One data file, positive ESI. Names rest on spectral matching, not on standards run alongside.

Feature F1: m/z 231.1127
    143.0729 (999) "C10H9N+•"
    158.0968 (791) "C11H12N+ (C2H3NO2 lost)"
    168.0814 (489) "C12H10N+ (CH5NO2 lost)"
    130.0648 (360) "C9H8N+ indolylmethyl (quinolinium)"
    156.0803 (240) "C11H10N+ (C2H5NO2 lost)"
    167.0730 (237) "C12H9N+•"
    154.0648 (203) "C11H8N+ (C2H7NO2 lost)"
    128.0515 (184)
    142.0652 (145) "C10H8N+ (C3H7NO2 lost)"
    146.0600 (140) "C9H8NO+ (C4H7NO lost)"
[M+H]+, C13H14N2O2, CC1NC(C(=O)O)Cc2c1[nH]c1ccccc21, Tetrahydroharman-3-carboxylic acid [level 2]. It comes off at 329 s.

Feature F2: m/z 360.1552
    158.0963 (999) "C11H12N+"
    143.0730 (368) "C10H9N+•"
    168.0800 (294) "C12H10N+ (C6H12N2O5 lost)"
    185.0548 (166) "C7H9N2O4+ (C11H13NO lost)"
    343.1266 (157)
    130.0493 (124) "C5H8NO3+"
    360.1523 (120) "C18H22N3O5+ precursor"
    196.0737 (110) "C10H12O4+•"
    170.0955 (102) "C12H12N+ (C6H10N2O5 lost)"
    185.1062 (96)
Likely formula C18H21N3O5 ([M+H]+, ion C18H22N3O5+). It comes off at 302 s.
Ranked candidates for C18H21N3O5 [M+H]+: CC1NC(C(=O)NC(CCC(=O)O)C(=O)O)Cc2c1[nH]c1ccccc21 (in silico), p=10% | none of these, p=90%

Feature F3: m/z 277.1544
    120.0812 (999) "C8H10N+ (C7H11NO3 lost)"
    231.1138 (338) "C13H15N2O2+ (C2H6O lost)"
    186.0913 (238) "C12H12NO+ (C3H9NO2 lost)"
    84.0459 (215)
    103.0545 (137) "C8H7+ (C7H14N2O3 lost)"
    216.1035 (119) "C13H14NO2+ (C2H7NO lost)"
    259.1069 (116)
    144.0793 (75)
    156.0807 (73) "C11H10N+ (C4H11NO3 lost)"
    91.0538 (65) "C7H7+ (C8H14N2O3 lost)"
Likely formula C15H20N2O3 ([M+H]+, ion C15H21N2O3+). It comes off at 302 s.

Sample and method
Source given for the study: vinegar
MS platform: Agilent 5977B,  TripleTOF5600
Material: commercial vinegar
Study: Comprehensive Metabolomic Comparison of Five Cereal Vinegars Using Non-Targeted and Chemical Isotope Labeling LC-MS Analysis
Tags: GC-MS, LC-MS
